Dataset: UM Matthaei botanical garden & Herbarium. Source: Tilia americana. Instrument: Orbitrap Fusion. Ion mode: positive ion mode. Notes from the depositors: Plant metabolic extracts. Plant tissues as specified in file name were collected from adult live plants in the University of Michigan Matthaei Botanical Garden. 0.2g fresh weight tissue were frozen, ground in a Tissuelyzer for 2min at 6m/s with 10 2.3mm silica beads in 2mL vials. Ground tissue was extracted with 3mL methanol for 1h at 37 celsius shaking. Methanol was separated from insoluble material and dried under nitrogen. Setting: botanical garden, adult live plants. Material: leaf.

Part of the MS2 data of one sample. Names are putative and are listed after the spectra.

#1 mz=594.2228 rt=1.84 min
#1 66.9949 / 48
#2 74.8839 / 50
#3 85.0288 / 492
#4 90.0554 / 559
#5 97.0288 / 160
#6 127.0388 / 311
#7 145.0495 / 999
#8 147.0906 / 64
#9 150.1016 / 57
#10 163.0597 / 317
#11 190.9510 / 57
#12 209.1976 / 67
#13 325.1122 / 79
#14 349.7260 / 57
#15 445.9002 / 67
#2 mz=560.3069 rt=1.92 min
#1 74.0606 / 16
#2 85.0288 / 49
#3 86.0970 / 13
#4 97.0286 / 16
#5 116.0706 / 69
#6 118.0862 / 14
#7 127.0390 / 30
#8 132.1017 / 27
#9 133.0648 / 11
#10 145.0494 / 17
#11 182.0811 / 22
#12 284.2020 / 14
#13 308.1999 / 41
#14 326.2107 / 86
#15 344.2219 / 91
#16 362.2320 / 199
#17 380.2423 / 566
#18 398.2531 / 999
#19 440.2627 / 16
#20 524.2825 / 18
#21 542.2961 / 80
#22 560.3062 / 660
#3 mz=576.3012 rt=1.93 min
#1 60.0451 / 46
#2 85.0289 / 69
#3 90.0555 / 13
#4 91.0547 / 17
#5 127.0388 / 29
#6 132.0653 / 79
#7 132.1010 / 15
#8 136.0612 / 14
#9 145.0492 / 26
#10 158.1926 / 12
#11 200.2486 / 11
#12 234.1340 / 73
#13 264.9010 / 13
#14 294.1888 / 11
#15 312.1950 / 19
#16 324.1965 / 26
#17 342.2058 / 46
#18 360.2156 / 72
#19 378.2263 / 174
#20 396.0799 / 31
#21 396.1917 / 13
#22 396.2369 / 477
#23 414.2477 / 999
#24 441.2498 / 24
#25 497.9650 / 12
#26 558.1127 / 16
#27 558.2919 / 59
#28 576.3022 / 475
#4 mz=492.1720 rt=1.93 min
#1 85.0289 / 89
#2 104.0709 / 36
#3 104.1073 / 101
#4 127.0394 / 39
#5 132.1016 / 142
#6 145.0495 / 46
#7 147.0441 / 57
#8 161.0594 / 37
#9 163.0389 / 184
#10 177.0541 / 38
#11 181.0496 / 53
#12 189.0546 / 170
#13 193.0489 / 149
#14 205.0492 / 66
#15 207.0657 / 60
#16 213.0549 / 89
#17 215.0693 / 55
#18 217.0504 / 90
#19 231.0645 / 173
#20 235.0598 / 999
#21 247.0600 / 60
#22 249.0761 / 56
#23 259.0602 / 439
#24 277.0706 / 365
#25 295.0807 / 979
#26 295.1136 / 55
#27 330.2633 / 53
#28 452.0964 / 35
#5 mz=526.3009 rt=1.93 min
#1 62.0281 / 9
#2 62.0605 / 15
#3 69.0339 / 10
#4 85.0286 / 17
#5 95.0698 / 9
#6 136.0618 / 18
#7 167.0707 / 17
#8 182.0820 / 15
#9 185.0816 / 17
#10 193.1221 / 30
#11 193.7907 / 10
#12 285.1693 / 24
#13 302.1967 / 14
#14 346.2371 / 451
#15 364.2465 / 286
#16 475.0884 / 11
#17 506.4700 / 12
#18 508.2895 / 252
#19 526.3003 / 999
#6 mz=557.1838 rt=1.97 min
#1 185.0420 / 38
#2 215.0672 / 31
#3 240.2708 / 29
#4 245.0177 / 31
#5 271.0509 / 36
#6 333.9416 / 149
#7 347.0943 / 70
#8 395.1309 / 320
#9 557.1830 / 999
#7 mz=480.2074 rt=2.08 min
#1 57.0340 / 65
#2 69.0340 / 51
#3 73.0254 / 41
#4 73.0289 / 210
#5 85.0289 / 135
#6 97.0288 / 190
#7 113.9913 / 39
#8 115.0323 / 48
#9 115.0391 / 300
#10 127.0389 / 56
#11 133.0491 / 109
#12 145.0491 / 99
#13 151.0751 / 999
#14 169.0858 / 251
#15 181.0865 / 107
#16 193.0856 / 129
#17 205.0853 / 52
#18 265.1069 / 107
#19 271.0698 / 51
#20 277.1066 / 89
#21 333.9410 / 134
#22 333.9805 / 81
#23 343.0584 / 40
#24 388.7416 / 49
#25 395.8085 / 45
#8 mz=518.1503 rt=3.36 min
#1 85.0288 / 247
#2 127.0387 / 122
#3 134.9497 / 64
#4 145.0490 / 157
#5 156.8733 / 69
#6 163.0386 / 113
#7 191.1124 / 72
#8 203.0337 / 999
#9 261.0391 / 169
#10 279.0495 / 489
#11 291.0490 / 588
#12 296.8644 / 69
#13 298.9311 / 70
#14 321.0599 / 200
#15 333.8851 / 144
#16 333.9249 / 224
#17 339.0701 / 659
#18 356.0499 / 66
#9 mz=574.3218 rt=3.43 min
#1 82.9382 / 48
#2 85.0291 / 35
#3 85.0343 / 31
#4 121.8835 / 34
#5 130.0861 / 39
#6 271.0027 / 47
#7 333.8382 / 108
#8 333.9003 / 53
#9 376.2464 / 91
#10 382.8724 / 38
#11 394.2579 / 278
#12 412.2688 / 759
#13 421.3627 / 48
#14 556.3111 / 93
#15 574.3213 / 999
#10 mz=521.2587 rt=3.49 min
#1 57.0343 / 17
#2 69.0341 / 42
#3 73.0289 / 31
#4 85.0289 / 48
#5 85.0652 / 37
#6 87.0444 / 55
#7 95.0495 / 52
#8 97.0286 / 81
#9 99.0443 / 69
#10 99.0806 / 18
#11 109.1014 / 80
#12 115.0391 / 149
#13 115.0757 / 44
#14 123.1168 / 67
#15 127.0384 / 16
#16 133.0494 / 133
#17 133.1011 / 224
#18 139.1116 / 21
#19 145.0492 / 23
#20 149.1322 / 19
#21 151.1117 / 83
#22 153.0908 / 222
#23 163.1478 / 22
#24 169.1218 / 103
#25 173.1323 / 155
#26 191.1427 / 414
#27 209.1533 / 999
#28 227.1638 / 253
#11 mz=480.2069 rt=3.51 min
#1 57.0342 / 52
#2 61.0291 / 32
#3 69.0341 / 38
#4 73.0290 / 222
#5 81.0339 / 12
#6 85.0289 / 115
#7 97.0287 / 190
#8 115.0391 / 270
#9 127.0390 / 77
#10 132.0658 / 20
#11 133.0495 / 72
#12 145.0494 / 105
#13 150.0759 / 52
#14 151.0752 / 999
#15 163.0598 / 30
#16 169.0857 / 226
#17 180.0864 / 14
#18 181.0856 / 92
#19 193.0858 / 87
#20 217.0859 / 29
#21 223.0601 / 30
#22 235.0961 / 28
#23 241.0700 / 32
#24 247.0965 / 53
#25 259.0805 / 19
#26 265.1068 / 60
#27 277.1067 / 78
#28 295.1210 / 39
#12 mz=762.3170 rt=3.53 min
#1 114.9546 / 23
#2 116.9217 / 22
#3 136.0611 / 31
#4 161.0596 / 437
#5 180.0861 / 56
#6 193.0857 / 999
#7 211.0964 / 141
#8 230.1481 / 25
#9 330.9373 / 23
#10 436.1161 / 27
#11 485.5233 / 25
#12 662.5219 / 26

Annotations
1 (594.2228): Composition C21H40NO18+; not identified further.
Peaks: 325.1122 C12H21O10+; 163.0597 C6H11O5+; 145.0495 C6H9O4+; 127.0388 C6H7O3+; 97.0288 C5H5O2+; 85.0288 C4H5O2+
2 (560.3069): C27H46NO11+; most likely C27H45NO11 as [M+H]+. No structure assigned.
Ranked candidates for C27H45NO11 [M+H]+: 0.07 OCC1NC(C(O)CCCCCCC(O)C(O)Cc2ccccc2)C(OC2OC(CO)C(O)C(O)C2O)C1O (in silico); 0.04 OCC1NC(C(O)CCCCCCC(O)C(O)Cc2ccccc2)C(O)C1OC1OC(CO)C(O)C(O)C1O (in silico); 0.89 not listed
Peaks: 560.3062 C27H46NO11+ (precursor); 542.2961 C27H44NO10+; 398.2531 C21H36NO6+; 380.2423 C21H34NO5+; 362.2320 C21H32NO4+; 116.0706 C5H10NO2+; 85.0288 C4H5O2+
3 (576.3012): Composition C27H46NO12+; not identified further.
Peaks: 576.3022 C27H46NO12+ (precursor); 558.2919 C27H44NO11+; 414.2477 C21H36NO7+; 396.2369 C21H34NO6+; 378.2263 C21H32NO5+; 234.1340 C10H20NO5+; 132.0653 C5H10NO3+; 85.0289 C4H5O2+; 60.0451 C2H6NO+
4 (492.1720): C20H30NO13+; most likely C20H26O13 as [M+NH4]+. No structure assigned.
Peaks: 295.0807 C14H15O7+; 259.0602 C14H11O5+; 249.0761 C13H13O5+; 247.0600 C13H11O5+; 235.0598 C12H11O5+; 231.0645 C13H11O4+; 217.0504 C12H9O4+; 215.0693 C13H11O3+; 213.0549 C13H9O3+; 207.0657 C11H11O4+; 205.0492 C11H9O4+; 193.0489 C10H9O4+; 189.0546 C11H9O3+; 181.0496 C9H9O4+; 163.0389 C9H7O3+; 147.0441 C9H7O2+; 145.0495 C6H9O4+; 85.0289 C4H5O2+
5 (526.3009): C27H44NO9+; most likely C27H43NO9 as [M+H]+. No structure assigned.
Peaks: 526.3003 C27H44NO9+ (precursor); 508.2895 C27H42NO8+; 346.2371 C21H32NO3+; 285.1693 C15H25O5+; 193.1221 C12H17O2+
6 (557.1838): C23H34NaO14+; most likely C23H34O14 as [M+Na]+. No structure assigned.
Peaks: 557.1830 C23H34NaO14+ (precursor); 395.1309 C17H24NaO9+; 347.0943 C12H20NaO10+; 215.0672 C11H12NaO3+; 185.0420 C6H10NaO5+
7 (480.2074): C20H34NO12+; most likely C20H30O12 as [M+NH4]+. No structure assigned.
Ranked candidates for C20H30O12 [M+NH4]+: 0.04 COc1ccc(CCOC2OC(COC3OCC(O)C(O)C3O)C(O)C(O)C2O)cc1O (in silico); 0.04 COc1cc(CCOC2OC(COC3OCC(O)C(O)C3O)C(O)C(O)C2O)ccc1O (in silico); 0.03 COc1cc(CCO)ccc1OC1OC(COC2OCC(O)C(O)C2O)C(O)C(O)C1O (in silico); 0.89 not listed
Peaks: 205.0853 C12H13O3+; 193.0856 C11H13O3+; 181.0865 C10H13O3+; 169.0858 C9H13O3+; 151.0751 C9H11O2+; 145.0491 C6H9O4+; 133.0491 C5H9O4+; 127.0389 C6H7O3+; 115.0391 C5H7O3+; 97.0288 C5H5O2+; 85.0289 C4H5O2+; 73.0289 C3H5O2+; 69.0340 C4H5O+; 57.0340 C3H5O+
8 (518.1503): C21H28NO14+; most likely C21H24O14 as [M+NH4]+. No structure assigned.
Peaks: 339.0701 C15H15O9+; 321.0599 C15H13O8+; 291.0490 C14H11O7+; 279.0495 C13H11O7+; 261.0391 C13H9O6+; 203.0337 C11H7O4+; 163.0386 C9H7O3+; 145.0490 C6H9O4+; 127.0387 C6H7O3+; 85.0288 C4H5O2+
9 (574.3218): C28H48NO11+; most likely C28H47NO11 as [M+H]+. No structure assigned.
Peaks: 574.3213 C28H48NO11+ (precursor); 556.3111 C28H46NO10+; 412.2688 C22H38NO6+; 394.2579 C22H36NO5+; 130.0861 C6H12NO2+; 85.0291 C4H5O2+
10 (521.2587): Composition C24H41O12+; not identified further.
Peaks: 227.1638 C13H23O3+; 209.1533 C13H21O2+; 191.1427 C13H19O+; 173.1323 C13H17+; 169.1218 C10H17O2+; 153.0908 C9H13O2+; 151.1117 C10H15O+; 133.1011 C10H13+; 133.0494 C5H9O4+; 123.1168 C9H15+; 115.0757 C6H11O2+; 115.0391 C5H7O3+; 109.1014 C8H13+; 99.0443 C5H7O2+; 97.0286 C5H5O2+; 95.0495 C6H7O+; 87.0444 C4H7O2+; 85.0289 C4H5O2+; 69.0341 C4H5O+
11 (480.2069): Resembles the [M+NH4]+ spectrum of 2-(4-Methoxyphenyl)ethyl 6-O-alpha-L-arabinopyranosyl-beta-D-glucopyranoside (COc1ccc(CCOC2OC(COC3OCC(O)C(O)C3O)C(O)C(O)C2O)cc1, m/z 464.2126); the precursor differs by +O. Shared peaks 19, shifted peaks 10. So [M+NH4]+ of C20H30O12. Most simply an extra oxygen (hydroxylated or oxidized form), position undetermined. The scaffold is a hypothesis.
Peaks: 259.0805 C11H15O7+; 247.0965 C14H15O4+; 241.0700 C11H13O6+; 235.0961 C13H15O4+; 223.0601 C11H11O5+; 217.0859 C13H13O3+; 193.0858 C11H13O3+; 180.0864 C6H14NO5+; 169.0857 C9H13O3+; 163.0598 C6H11O5+; 151.0752 C9H11O2+; 150.0759 C5H12NO4+; 145.0494 C6H9O4+; 133.0495 C5H9O4+; 127.0390 C6H7O3+; 115.0391 C5H7O3+; 97.0287 C5H5O2+; 85.0289 C4H5O2+; 81.0339 C5H5O+; 73.0290 C3H5O2+; 69.0341 C4H5O+; 61.0291 C2H5O2+; 57.0342 C3H5O+
12 (762.3170): C34H52NO18+; most likely C34H48O18 as [M+NH4]+. No structure assigned.
Peaks: 211.0964 C11H15O4+; 193.0857 C11H13O3+; 180.0861 C6H14NO5+; 161.0596 C10H9O2+
